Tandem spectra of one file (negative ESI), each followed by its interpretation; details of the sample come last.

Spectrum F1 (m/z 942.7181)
tall | 281.2487 [C18H33O2-],393.3734 [C26H49O2-],882.6974 [C51H97NO8P- (loss of C2H4O2)]
medium | 391.3606
short | 73.9997,78.9581 [O3P-],85.9780,156.0598,160.1520,181.7980,194.0178,200.0804,255.2346,284.7086,301.7791,419.3926
What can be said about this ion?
phosphatidylcholine; PC 18:1_26:1; C52H100NO8P; [M+HCOO]-. It comes off at 8.4 min. Energy setting: 40.

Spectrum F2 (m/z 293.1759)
tall | 220.1465 [C14H20O2-•],221.1542 [C14H21O2- (loss of C3H4O2)],236.1053 [C13H16O4-•]
medium | 136.0882,192.1149 [C12H16O2-•],193.1591 [C13H21O-],293.1767 [precursor]
short | 71.0128,96.9587,114.0354,177.0914 [C11H13O2-],205.1234 [C13H17O2- (loss of C4H8O2)],221.1293,221.1795,236.1301,249.1854 [C16H25O2- (loss of CO2)]
What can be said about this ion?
The ion is best explained as C17H25O4-. It comes off at 8.4 min. Energy setting: 40.

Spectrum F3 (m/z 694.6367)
tall | 59.0125,634.6149 [C41H80NO3- (loss of C2H4O2)]
medium | 378.3742 [C25H48NO-]
short | 147.0081,223.2065,237.2232,251.7339,263.2371 [C18H31O-],301.7719,308.0778,335.3347,349.3501,352.3584,392.3907,648.8809
Identity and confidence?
The ion is C43H84NO5-. Likely class: Sphingolipids. It comes off at 8.4 min. Energy setting: 40.

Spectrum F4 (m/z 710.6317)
tall | 664.6257 [C42H82NO4- (loss of CH2O2)]
medium | 337.3478 [C23H45O-]
short | 51.0500,61.9873,162.8320,237.2218 [C16H29O-],239.2396,266.2478,301.7819,341.7898,365.3435,383.3563,408.3866,424.3786
Which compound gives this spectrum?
The ion is C43H84NO6-. Likely class: Organooxygen compounds. It comes off at 8.4 min. Energy setting: 40.

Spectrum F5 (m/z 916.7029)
tall | 255.2334 [C16H31O2-],281.2481 [C18H33O2-],393.3741 [C26H49O2-],856.6774 [C49H95NO8P- (loss of C2H4O2)]
medium | 78.9578,301.7937,365.3405,367.3576 [C24H47O2-]
short | 139.0424,142.0941,224.0694 [C7H15NO5P-],283.2643 [C18H35O2-],403.4377,770.4481
What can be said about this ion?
phosphatidylcholine; PC 16:0_26:1; C50H98NO8P; [M+HCOO]-. It comes off at 8.4 min. Energy setting: 40.

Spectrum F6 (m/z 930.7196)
tall | 253.2173 [C16H29O2-],281.2483 [C18H33O2-],856.6844
medium | 78.9578,367.3571 [C24H47O2-],395.3891 [C26H51O2-]
short | 82.8843,255.2320 [C16H31O2-],301.7760,301.8088,700.4891
Best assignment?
[M+CH3COO]- of PC 42:1, C50H98NO8P. It comes off at 8.5 min. Energy setting: 40.

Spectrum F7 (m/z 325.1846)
tall | 325.1849 [precursor]
medium | 183.0112 [C8H7O3S-]
short | 61.9872,184.0195,301.7990,310.7181
Identity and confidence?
The ion is C18H29O3S-. Likely class: Benzene and substituted derivatives. It comes off at 8.5 min. Energy setting: 40.

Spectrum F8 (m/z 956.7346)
tall | 281.2488 [C18H33O2-],393.3746 [C26H49O2-],882.6959 [C51H97NO8P- (loss of C3H6O2)]
medium | 78.9579,253.2180 [C16H29O2-]
short | 90.8595,271.0301,421.4040 [C28H53O2-]
Identity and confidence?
phosphatidylcholine; PC 18:1_26:1; C52H100NO8P; [M+CH3COO]-. It comes off at 8.5 min. Energy setting: 40.

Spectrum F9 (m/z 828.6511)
tall | 301.8036,365.3427 [C24H45O2-]
medium | 78.9582 [O3P-],255.2336 [C16H31O2-],281.2494,283.2632 [C18H35O2-],367.3579 [C24H47O2-],393.3739 [C26H49O2-],828.6512 [precursor]
short | 262.0830
Best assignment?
Ion C47H91NO8P-, likely [M-H]- of C47H92NO8P; structure open. Likely class: Glycerophospholipids. It comes off at 8.5 min. Energy setting: 40.

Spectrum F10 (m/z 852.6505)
tall | 305.2490 [C20H33O2-]
medium | 61.9874,68.0312,262.8726,367.3585 [C24H47O2-],414.1278,752.3942,852.6616
Which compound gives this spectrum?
The ion is C49H91NO8P-. Likely class: Glycerophospholipids. It comes off at 8.5 min. Energy setting: 40.

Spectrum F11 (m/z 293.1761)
tall | 220.1465 [C14H20O2-•],221.1544 [C14H21O2- (loss of C3H4O2)],236.1049 [C13H16O4-•]
medium | 96.9590,136.0883 [C9H12O-•],192.1151 [C12H16O2-•],193.1593 [C13H21O-],293.1770 [precursor]
short | 63.0684,71.0126,79.9563,99.0075,177.0913 [C11H13O2-],205.1234 [C13H17O2- (loss of C4H8O2)],236.1302,249.1850 [C16H25O2- (loss of CO2)]
What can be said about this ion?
Level 4: C17H25O4-. It comes off at 8.5 min. Energy setting: 40.

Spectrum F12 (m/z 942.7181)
tall | 253.2170 [C16H29O2-],281.2486 [C18H33O2-],301.7854,882.6962 [C51H97NO8P- (loss of C2H4O2)]
medium | 78.9575,81.9858,86.0245 [C3H4NO2-],153.1461,393.3734 [C26H49O2-],666.8610
Identity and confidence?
Level 3: PC 18:1_26:1 | C52H100NO8P | [M+HCOO]-. It comes off at 8.5 min. Energy setting: 40.

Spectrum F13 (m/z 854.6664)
tall | 281.2485 [C18H33O2-]
medium | 393.3736 [C26H49O2-],854.6639 [precursor]
short | 78.9581 [O3P-],88.1184,97.9449,140.0107,253.2170 [C16H29O2-],301.7860,386.1512,391.3578,471.5602,597.6998
Which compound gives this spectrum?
Level 3: PE 18:1_26:1 | C49H94NO8P | [M-H]-. It comes off at 8.6 min. Energy setting: 40.

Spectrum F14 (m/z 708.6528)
tall | 59.0125,648.6299 [C42H82NO3- (loss of C2H4O2)]
medium | 392.3896 [C26H50NO-]
short | 61.9871,72.0694,151.8606,237.2220 [C16H29O-],263.0771,263.2396,271.1932,272.1152,301.7932,349.3474 [C24H45O-],366.3742 [C24H48NO-],367.3579,371.0354,408.3846 [C26H50NO2-],450.5172,616.6049,618.6155,623.9199,648.7560,671.3271
What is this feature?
The ion is C44H86NO5-. Likely class: Sphingolipids. It comes off at 8.6 min. Energy setting: 40.

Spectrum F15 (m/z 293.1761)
tall | 220.1464 [C14H20O2-•],221.1540 [C14H21O2- (loss of C3H4O2)],236.1054 [C13H16O4-•]
medium | 96.9589,136.0880,192.1149 [C12H16O2-•],193.1590 [C13H21O-],293.1769 [precursor]
short | 56.0132,71.0128 [C3H3O2-],76.0864,79.9563,111.9942,177.0918 [C11H13O2-],205.1228 [C13H17O2- (loss of C4H8O2)],221.1765,249.1860 [C16H25O2- (loss of CO2)]
Identity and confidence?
Formula only (level 4): ion C17H25O4-; adduct uncertain. It comes off at 8.6 min. Energy setting: 40.

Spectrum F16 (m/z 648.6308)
tall | 392.3896 [C26H50NO-],648.6304 [precursor]
medium | 237.2217 [C16H29O-],349.3490
short | 55.9783,57.0332,72.0695,255.1441,263.2385 [C18H31O-],266.2480 [C17H32NO-],301.7878,365.3796,366.3711,367.3583 [C24H47O2-],408.3858,557.9739,600.6100,616.6017 [C41H78NO2- (loss of CH4O)],618.6177 [C41H80NO2- (loss of CH2O)]
Identity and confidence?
Tentative: Cer 42:1;O2 (C42H83NO3, [M-H]-). Only the total of carbons and double bonds is known. Compound class: ceramide. Possibly an in-source product of F14. It comes off at 8.6 min. Energy setting: 40.

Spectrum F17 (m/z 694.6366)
tall | 648.6298 [C42H82NO3- (loss of CH2O2)]
medium | 59.0126,301.7894,392.3901 [C26H50NO-]
short | 137.0560,237.2216 [C16H29O-],263.2387,349.3473 [C24H45O-],367.3586,390.8593,408.3840 [C26H50NO2-],474.9910
Annotation?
The ion is C43H84NO5-. Likely class: Sphingolipids. It comes off at 8.6 min. Energy setting: 40.

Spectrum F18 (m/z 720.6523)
tall | 674.6453 [C44H84NO3- (loss of CH2O2)]
medium | 59.0128 [C2H3O2-],418.4069
short | 54.0399,301.8086,322.9585,660.6437
Identity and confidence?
The ion is C45H86NO5-. Likely class: Sphingolipids. It comes off at 8.7 min. Energy setting: 40.

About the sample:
Source: Homo sapiens
Mass spectrometer: Thermo Q Exactive HF hybrid Orbitrap
Preparation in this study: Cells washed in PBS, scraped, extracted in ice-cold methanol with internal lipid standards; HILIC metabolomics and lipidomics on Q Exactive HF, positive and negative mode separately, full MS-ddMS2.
Strain: A549
Time: 4 days
Treatment: mock infection (DMEM only)
Material: A549 cells
Study: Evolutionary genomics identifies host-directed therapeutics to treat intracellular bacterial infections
